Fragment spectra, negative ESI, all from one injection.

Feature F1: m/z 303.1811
59.014 (100, C2H3O2-), 86.871 (26), 212.226 (26), 218.015 (29)
What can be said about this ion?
Composition C15H27O6-; not identified further. tR 20.3 min. Collision energy 30.

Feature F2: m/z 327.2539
59.014 (83, C2H3O2-), 113.021 (30), 279.838 (32), 327.256 (100, C19H35O4- (precursor))
Best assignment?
Composition C19H35O4-; not identified further. tR 20.3 min. Collision energy 30.

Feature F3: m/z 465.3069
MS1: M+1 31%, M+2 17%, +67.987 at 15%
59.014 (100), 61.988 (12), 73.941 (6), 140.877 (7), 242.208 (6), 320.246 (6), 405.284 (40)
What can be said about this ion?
No annotation. tR 20.3 min. Collision energy 30.

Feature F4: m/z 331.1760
53.063 (11), 59.014 (100, C2H3O2-), 83.992 (11), 116.880 (12), 271.121 (23)
What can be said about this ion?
Composition C16H27O7-; not identified further. tR 20.3 min. Collision energy 30.

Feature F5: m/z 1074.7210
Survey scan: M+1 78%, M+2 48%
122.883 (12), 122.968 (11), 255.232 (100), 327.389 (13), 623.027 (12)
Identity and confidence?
Not annotated. tR 20.3 min. Collision energy 30.

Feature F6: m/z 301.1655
59.014 (50, C2H3O2-), 121.029 (100, C7H5O2- (loss of C8H20O4)), 270.976 (13), 301.167 (20, C15H25O6- (precursor))
What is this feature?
Composition C15H25O6-; not identified further. tR 20.3 min. Collision energy 30.

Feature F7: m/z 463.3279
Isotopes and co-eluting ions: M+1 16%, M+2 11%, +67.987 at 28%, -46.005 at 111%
59.014 (100, C2H3O2-), 59.017 (20), 283.264 (89, C18H35O2- (loss of C6H12O6)), 312.929 (17), 403.304 (38)
Annotation?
Composition C24H47O8-; not identified further. Another ion of the same compound would help confirm this. tR 20.3 min. Collision energy 30.

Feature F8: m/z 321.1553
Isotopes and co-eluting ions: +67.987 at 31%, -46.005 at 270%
59.014 (100, C2H3O2-), 73.029 (44, C3H5O2-), 86.042 (41), 103.086 (38)
What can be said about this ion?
Composition C14H25O8-; not identified further. tR 20.3 min. Collision energy 30.

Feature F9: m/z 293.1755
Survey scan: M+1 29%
61.988 (21), 70.958 (11), 73.013 (11), 126.020 (10), 192.116 (14, C12H16O2-•), 193.159 (100, C13H21O- (loss of C4H4O3)), 236.107 (18), 249.186 (49, C16H25O2- (loss of CO2)), 293.177 (54, C17H25O4- (precursor))
Best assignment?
Composition C17H25O4-; not identified further. tR 20.3 min. Collision energy 30.

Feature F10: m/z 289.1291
59.014 (100, C2H3O2-), 60.017 (15), 97.065 (5, C6H9O- (loss of C7H12O6)), 145.051 (4), 203.975 (5), 204.974 (8), 228.976 (12), 289.130 (5, C13H21O7- (precursor))
Identity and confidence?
Composition C13H21O7-; not identified further. Another ion of the same compound would help confirm this. tR 20.3 min. Collision energy 30.

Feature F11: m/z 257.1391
83.050 (28, C5H7O- (loss of C8H14O4)), 173.046 (43, C7H9O5- (loss of C6H12)), 213.113 (34, C11H17O4- (loss of C2H4O)), 257.140 (100, C13H21O5- (precursor))
Identity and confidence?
Composition C13H21O5-; not identified further. tR 20.3 min. Collision energy 30.

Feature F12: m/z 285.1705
59.014 (100, C2H3O2-), 70.883 (16), 105.882 (18), 121.030 (68, C7H5O2- (loss of C8H20O3)), 166.190 (17)
Which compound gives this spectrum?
Composition C15H25O5-; not identified further. tR 20.3 min. Collision energy 30.

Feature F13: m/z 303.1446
59.014 (100, C2H3O2-), 87.009 (45, C3H3O3-), 295.101 (19)
Annotation?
Composition C14H23O7-; not identified further. tR 20.3 min. Collision energy 30.

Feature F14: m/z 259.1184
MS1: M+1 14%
59.014 (55, C2H3O2-), 87.008 (60, C3H3O3- (loss of C9H16O3)), 97.066 (12, C6H9O- (loss of C6H10O5)), 111.082 (15, C7H11O- (loss of C5H8O5)), 121.030 (36, C7H5O2- (loss of C5H14O4)), 124.929 (11), 140.851 (12), 167.824 (13), 259.119 (100, C12H19O6- (precursor))
Annotation?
Composition C12H19O6-; not identified further. tR 20.3 min. Collision energy 30.

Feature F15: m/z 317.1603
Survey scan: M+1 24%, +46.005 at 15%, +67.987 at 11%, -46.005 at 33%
59.014 (100, C2H3O2-), 87.009 (26, C3H3O3-), 99.045 (38, C5H7O2-), 235.975 (19), 257.138 (22)
Annotation?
Composition C15H25O7-; not identified further. tR 20.3 min. Collision energy 30.

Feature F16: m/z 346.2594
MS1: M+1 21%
59.014 (100, C2H3O2-), 67.908 (9), 72.923 (9), 109.934 (9), 240.949 (9)
Best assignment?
Composition C18H36NO5-; not identified further. tR 20.3 min. Collision energy 30.

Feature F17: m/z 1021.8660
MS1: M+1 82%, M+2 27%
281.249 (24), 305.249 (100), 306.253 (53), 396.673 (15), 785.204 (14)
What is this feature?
No confident match or formula. tR 20.3 min. Collision energy 30.

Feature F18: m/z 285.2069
54.970 (20), 59.014 (100, C2H3O2-), 87.009 (27, C3H3O3- (loss of C13H26O)), 121.030 (54, C7H5O2- (loss of C9H24O2)), 158.891 (19), 267.198 (23), 285.207 (86, C16H29O4- (precursor))
Annotation?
Composition C16H29O4-; not identified further. tR 20.3 min. Collision energy 30.

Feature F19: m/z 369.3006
59.014 (100, C2H3O2-), 80.938 (48), 85.893 (48), 99.009 (55, C4H3O3-), 218.253 (45)
What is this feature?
Composition C22H41O4-; not identified further. tR 20.3 min. Collision energy 30.

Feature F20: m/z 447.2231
59.014 (100, C2H3O2-), 99.045 (54, C5H7O2-), 142.017 (47), 156.072 (45)
Best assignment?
Composition C21H35O10-; not identified further. tR 20.3 min. Collision energy 30.

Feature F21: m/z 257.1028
53.962 (39), 55.914 (40), 57.035 (48, C3H5O-), 59.014 (44, C2H3O2- (loss of C10H14O4)), 87.009 (76, C3H3O3- (loss of C9H14O3)), 97.066 (67, C6H9O- (loss of C6H8O5)), 156.822 (37), 171.934 (37), 197.084 (47), 257.105 (100, C12H17O6- (precursor))
Which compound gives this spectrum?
Composition C12H17O6-; not identified further. tR 20.3 min. Collision energy 30.

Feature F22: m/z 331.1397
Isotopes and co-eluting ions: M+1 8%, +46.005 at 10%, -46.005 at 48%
59.014 (100, C2H3O2-), 87.009 (10, C3H3O3-), 128.124 (9), 171.082 (10, C12H11O- (loss of C3H12O7)), 271.120 (14, C13H19O6- (loss of C2H4O2))
Which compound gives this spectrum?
Composition C15H23O8-; not identified further. tR 20.3 min. Collision energy 30.

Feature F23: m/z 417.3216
53.916 (9), 59.014 (100, C2H3O2-), 113.061 (8, C6H9O2-), 114.931 (9), 300.292 (8)
What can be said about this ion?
Composition C23H45O6-; not identified further. tR 20.3 min. Collision energy 30.

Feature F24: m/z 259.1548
51.968 (15), 59.014 (50, C2H3O2-), 68.936 (15), 87.009 (100, C3H3O3- (loss of C10H20O2)), 113.892 (15), 121.030 (43, C7H5O2- (loss of C6H18O3)), 171.101 (19), 224.941 (17), 259.156 (51, C13H23O5- (precursor))
What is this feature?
Composition C13H23O5-; not identified further. tR 20.3 min. Collision energy 30.

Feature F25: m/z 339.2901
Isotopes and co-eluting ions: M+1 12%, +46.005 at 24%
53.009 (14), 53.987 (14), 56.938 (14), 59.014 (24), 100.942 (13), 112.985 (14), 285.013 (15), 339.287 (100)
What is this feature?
Unknown. tR 20.3 min. Collision energy 30.

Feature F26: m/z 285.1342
59.014 (100, C2H3O2-), 94.975 (18), 121.030 (50, C7H5O2- (loss of C7H16O4)), 134.894 (18), 285.135 (23, C14H21O6- (precursor))
Which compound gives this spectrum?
Composition C14H21O6-; not identified further. tR 20.4 min. Collision energy 30.

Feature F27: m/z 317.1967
57.035 (22, C3H5O-), 57.988 (16), 59.014 (100, C2H3O2-), 87.008 (34, C3H3O3-), 99.045 (44, C5H7O2-), 113.061 (20, C6H9O2-), 154.851 (16), 235.976 (24)
What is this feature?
Composition C16H29O6-; not identified further. tR 20.4 min. Collision energy 30.

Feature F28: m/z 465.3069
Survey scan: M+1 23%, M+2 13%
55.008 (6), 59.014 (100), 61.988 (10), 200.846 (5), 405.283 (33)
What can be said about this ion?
Unknown. tR 20.4 min. Collision energy 30.

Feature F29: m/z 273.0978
59.014 (100, C2H3O2-), 87.009 (29, C3H3O3- (loss of C9H14O4)), 173.982 (30), 183.902 (24), 213.077 (77, C10H13O5- (loss of C2H4O2)), 273.100 (52, C12H17O7- (precursor))
Identity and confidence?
Composition C12H17O7-; not identified further. tR 20.4 min. Collision energy 30.

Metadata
Sample origin: Caenorhabditis elegans
Mass spectrometer: Thermo Orbitrap ID-X Tribrid
Time: day 1 adult
Medium: NGM plates with OP50, 51 mM NaCl
Genotype: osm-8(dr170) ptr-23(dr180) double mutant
Material: whole worms (day 1 adults)
Method: negative mode lipidomics, C18
Run details: sample source: C.Elegans tissue
Dataset: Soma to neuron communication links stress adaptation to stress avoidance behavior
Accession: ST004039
